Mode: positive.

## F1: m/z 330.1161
86.097  21.50 <C5H12N+>
116.881  2.02
123.166  1.93
126.055  4.31 <C6H8NO2+>
132.102  10.95 <C6H14NO2+ loss of C6H7NaO6>
154.085  2.27 <C6H13NNaO2+ loss of C6H8O6>
199.071  2.13
210.074  2.31 <C8H13NNaO4+ loss of C4H8O4>
252.085  2.89 <C10H15NNaO5+ loss of C2H6O3>
298.089  35.64 <C11H17NNaO7+ loss of CH4O>
312.105  12.18 <C12H19NNaO7+ loss of H2O>
330.117  100.00 <C12H21NNaO8+ precursor>
Interpretation: Ion C12H21NNaO8+; neutral C12H21NO8, RDBE 3; structure open. Eluted at 5.5 min.

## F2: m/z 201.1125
81.070  8.09 <C6H9+ loss of C4H8O4>
83.049  39.87 <C5H7O+ loss of C5H10O3>
87.044  5.94 <C4H7O2+ loss of C6H10O2>
101.060  59.28 <C5H9O2+ loss of C5H8O2>
111.044  81.10 <C6H7O2+ loss of C4H10O2>
123.081  4.28 <C8H11O+ loss of C2H6O3>
129.055  89.65 <C6H9O3+ loss of C4H8O>
131.975  13.45
141.091  100.00 <C8H13O2+ loss of C2H4O2>
149.985  6.29
159.970  9.91
177.980  5.76
183.102  8.91 <C10H15O3+ loss of H2O>
201.112  17.40 <C10H17O4+ precursor>
Interpretation: Ion formula C10H17O4+; adduct and structure open. Confidence 0.99. Eluted at 5.5 min.

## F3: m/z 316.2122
81.070  5.38 <C6H9+>
84.081  4.15 <C5H10N+>
102.091  100.00 <C5H12NO+>
115.039  4.03 <C5H7O3+>
123.117  23.11 <C9H15+ loss of C7H15NO5>
128.107  3.42
316.212  60.45 <C16H30NO5+ precursor>
Interpretation: Ion C16H30NO5+, likely [M+H]+ of C16H29NO5; structure open. Class: Fatty Acyls. Confidence 0.91. Eluted at 5.5 min.
Ranked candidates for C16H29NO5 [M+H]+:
11% COC(=O)CCC(=O)OCCN1C(C)(C)CC(O)CC1(C)C
3% CC1(C)CC(OC(=O)CCCC(=O)O)CC(C)(C)N1CCO (in silico)
3% COC(=O)CCC(=O)OC1CC(C)(C)N(CCO)C(C)(C)C1 (in silico)
83% not listed

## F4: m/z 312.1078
105.070  7.86 <C8H9+>
132.081  6.51 <C9H10N+ loss of C5H8O7>
144.081  6.64 <C10H10N+ loss of C4H8O7>
156.081  6.27 <C11H10N+ loss of C3H8O7>
160.076  14.32 <C10H10NO+ loss of C4H8O6>
164.107  3.59
174.092  10.04 <C11H12NO+ loss of C3H6O6>
184.076  6.10 <C12H10NO+ loss of C2H8O6>
192.102  5.14 <C11H14NO2+ loss of C3H4O5>
202.086  25.05 <C12H12NO2+ loss of C2H6O5>
220.097  65.04 <C12H14NO3+ loss of C2H4O4>
230.081  12.60 <C13H12NO3+ loss of CH6O4>
248.092  100.00 <C13H14NO4+ loss of CH2O2 + H2O>
294.098  3.49
Interpretation: Ion formula C14H18NO7+; adduct and structure open. Confidence 1.00. Eluted at 5.5 min.

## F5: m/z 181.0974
111.968  3.80
122.084  1.26
129.979  1.24
135.092  19.97 <C8H11N2+ loss of CH2O2>
136.099  3.27 <C8H12N2+•>
137.108  1.06
139.964  1.44
153.102  1.01
157.974  1.35
163.087  28.69 <C9H11N2O+ loss of H2O>
181.097  100.00 <C9H13N2O2+ precursor>
Interpretation: Ion formula C9H13N2O2+; adduct and structure open. Confidence 1.00. Eluted at 5.5 min.

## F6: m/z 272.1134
113.023  5.14 <C5H5O3+ loss of C7H13NO3>
140.034  100.00 <C6H6NO3+ loss of C6H12O3>
140.143  3.04
158.044  12.81 <C6H8NO4+ loss of C6H10O2>
168.102  7.71 <C9H14NO2+ loss of C3H4O4>
170.045  18.32 <C7H8NO4+ loss of C5H10O2>
192.911  5.20
194.082  3.18
196.097  6.81 <C10H14NO3+ loss of C2H4O3>
208.097  6.48 <C11H14NO3+ loss of CH2O2 + H2O>
212.092  6.38 <C10H14NO4+ loss of C2H4O2>
226.107  39.23 <C11H16NO4+ loss of CH2O2>
228.124  17.91 <C11H18NO4+ loss of CO2>
254.103  15.36 <C12H16NO5+ loss of H2O>
272.113  37.08 <C12H18NO6+ precursor>
Interpretation: Ion C12H18NO6+, likely [M+H]+ of C12H17NO6; structure open. Class: Carboxylic acids and derivatives. Confidence 0.95. Eluted at 5.5 min.

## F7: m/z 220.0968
85.900  5.39
91.054  14.28 <C7H7+ loss of C5H7NO3>
105.070  100.00 <C8H9+ loss of C4H5NO3>
117.070  14.10 <C9H9+ loss of C3H5NO3>
120.081  9.19 <C8H10N+ loss of C4H4O3>
132.081  40.77 <C9H10N+ loss of C3H4O3>
144.081  11.80 <C10H10N+ loss of C2H4O3>
146.096  7.89 <C10H12N+ loss of C2H2O3>
156.081  6.63 <C11H10N+ loss of CH2O2 + H2O>
160.076  65.62 <C10H10NO+ loss of C2H4O2>
164.107  25.90 <C10H14NO+ loss of C2O2>
174.091  8.01 <C11H12NO+ loss of CH2O2>
192.102  8.56 <C11H14NO2+ loss of CO>
202.050  9.77
220.097  89.99 <C12H14NO3+ precursor>
Interpretation: Ion formula C12H14NO3+; adduct and structure open. Confidence 0.99. May be an in-source fragment of F4. Eluted at 5.6 min.

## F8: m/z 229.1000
125.071  5.36 <C6H9N2O+ loss of C4H8OS>
172.007  13.73
181.097  100.00 <C9H13N2O2+ loss of CH4S>
183.022  11.68
229.099  6.74 <C10H17N2O2S+ precursor>
Interpretation: Ion C10H17N2O2S+, likely [M+H]+ of C10H16N2O2S; structure open. Confidence 0.97. Eluted at 5.6 min.
Ranked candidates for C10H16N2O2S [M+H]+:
34% cyclo(methionylpropyl), CSCCC1NC(=O)C2CCCN2C1=O
66% not listed

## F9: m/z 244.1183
84.045  7.93 <C4H6NO+ loss of C7H12O4>
86.097  8.26 <C5H12N+ loss of C6H6O5>
88.040  6.60 <C3H6NO2+ loss of C8H12O3>
96.044  65.05 <C5H6NO+ loss of C6H12O4>
98.060  8.18 <C5H8NO+ loss of C6H10O4>
103.054  42.69 <C8H7+ loss of C3H11NO5>
107.049  19.60 <C7H7O+ loss of C4H11NO4>
126.055  77.26 <C6H8NO2+ loss of C5H10O3>
131.049  59.73 <C9H7O+ loss of C2H11NO4>
152.107  30.78 <C9H14NO+ loss of C2H4O4>
166.086  7.64 <C9H12NO2+ loss of C2H6O3>
172.061  100.00 <C7H10NO4+ loss of C4H8O>
176.055  8.52 <C6H10NO5+ loss of C5H8>
180.102  51.39 <C10H14NO2+ loss of CH2O2 + H2O>
198.112  34.50 <C10H16NO3+ loss of CH2O2>
216.124  16.49 <C10H18NO4+ loss of CO>
226.107  8.88 <C11H16NO4+ loss of H2O>
244.118  43.17 <C11H18NO5+ precursor>
Interpretation: Ion formula C11H18NO5+; adduct and structure open. Confidence 0.98. Eluted at 5.6 min.

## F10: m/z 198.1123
85.029  2.24 <C4H5O2+ loss of C6H11NO>
88.076  2.86 <C4H10NO+ loss of C6H6O2>
96.080  2.20 <C6H10N+ loss of C4H6O3>
110.060  11.92 <C6H8NO+ loss of C4H8O2>
110.096  2.24 <C7H12N+ loss of C3H4O3>
112.076  2.63 <C6H10NO+ loss of C4H6O2>
126.055  2.26 <C6H8NO2+ loss of C4H8O>
126.955  2.29
127.063  25.93
128.071  2.34 <C6H10NO2+ loss of C4H6O>
138.091  15.52 <C8H12NO+ loss of C2H4O2>
152.107  17.02 <C9H14NO+ loss of CH2O2>
156.102  14.28 <C8H14NO2+ loss of C2H2O>
162.091  2.71 <C10H12NO+ loss of 2 H2O>
170.118  8.83 <C9H16NO2+ loss of CO>
174.985  3.98
180.102  26.88 <C10H14NO2+ loss of H2O>
198.112  100.00 <C10H16NO3+ precursor>
Interpretation: Ion formula C10H16NO3+; adduct and structure open. Confidence 1.00. Eluted at 5.6 min.

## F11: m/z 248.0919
91.054  18.53 <C7H7+ loss of C6H7NO4>
100.039  7.37 <C4H6NO2+ loss of C9H8O2>
105.070  60.21 <C8H9+ loss of C5H5NO4>
117.070  10.43 <C9H9+ loss of C4H5NO4>
120.081  7.64 <C8H10N+ loss of C5H4O4>
129.070  9.31 <C10H9+ loss of C3H5NO4>
132.081  41.87 <C9H10N+ loss of C4H4O4>
144.081  19.42 <C10H10N+ loss of C3H4O4>
146.096  11.95 <C10H12N+ loss of C3H2O4>
156.081  22.13 <C11H10N+ loss of C2H4O4>
160.076  56.10 <C10H10NO+ loss of C3H4O3>
164.107  18.60 <C10H14NO+ loss of C3O3>
174.092  28.12 <C11H12NO+ loss of C2H2O3>
184.076  17.13 <C12H10NO+ loss of CH2O2 + H2O>
192.102  16.80 <C11H14NO2+ loss of C2O2>
202.087  35.18 <C12H12NO2+ loss of CH2O2>
220.097  100.00 <C12H14NO3+ loss of CO>
248.092  21.47 <C13H14NO4+ precursor>
Interpretation: Ion formula C13H14NO4+; adduct and structure open. Confidence 0.99. Eluted at 5.6 min.

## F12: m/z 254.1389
87.044  2.63 <C4H7O2+ loss of C9H13NO2>
87.080  3.50 <C5H11O+ loss of C8H9NO3>
97.065  4.91 <C6H9O+ loss of C7H11NO3>
108.044  31.01 <C6H6NO+ loss of C7H14O3>
120.081  5.63 <C8H10N+ loss of C5H10O4>
124.039  4.10 <C6H6NO2+ loss of C7H14O2>
126.055  33.20 <C6H8NO2+ loss of C7H12O2>
166.086  1.03
208.097  1.69 <C11H14NO3+ loss of C2H6O>
254.139  100.00 <C13H20NO4+ precursor>
Interpretation: Ion formula C13H20NO4+; adduct and structure open. Confidence 0.99. Eluted at 5.6 min.

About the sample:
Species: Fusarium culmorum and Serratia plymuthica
Mass spectrometer: Q-Exactive
Preparation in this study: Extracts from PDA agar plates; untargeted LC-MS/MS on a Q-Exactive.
Sample: treatment: co-culture interaction zone; medium: PDA agar
Study: Fusarium - Serratia Interaction
